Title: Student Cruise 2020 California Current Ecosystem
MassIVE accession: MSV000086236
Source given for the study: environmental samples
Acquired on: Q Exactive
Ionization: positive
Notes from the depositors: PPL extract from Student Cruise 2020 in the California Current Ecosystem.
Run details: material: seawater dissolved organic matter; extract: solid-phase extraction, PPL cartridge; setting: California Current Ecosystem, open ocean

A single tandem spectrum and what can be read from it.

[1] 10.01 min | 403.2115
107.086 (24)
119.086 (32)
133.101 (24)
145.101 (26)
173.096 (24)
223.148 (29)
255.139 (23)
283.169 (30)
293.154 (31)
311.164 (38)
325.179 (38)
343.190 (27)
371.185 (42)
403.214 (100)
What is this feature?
Ion formula C23H31O6+; adduct and structure open.
Peak assignments: 107.086 C8H11+ | 119.086 C9H11+ | 133.101 C10H13+ | 145.101 C11H13+ | 173.096 C12H13O+ | 223.148 C17H19+ (loss of C6H12O6) | 255.139 C17H19O2+ (loss of C6H12O4) | 283.169 C19H23O2+ (loss of C4H8O4) | 293.154 C20H21O2+ (loss of C3H10O4) | 311.164 C20H23O3+ (loss of C3H8O3) | 343.190 C21H27O4+ (loss of C2H4O2) | 371.185 C22H27O5+ (loss of CH4O) | 403.214 C23H31O6+ precursor
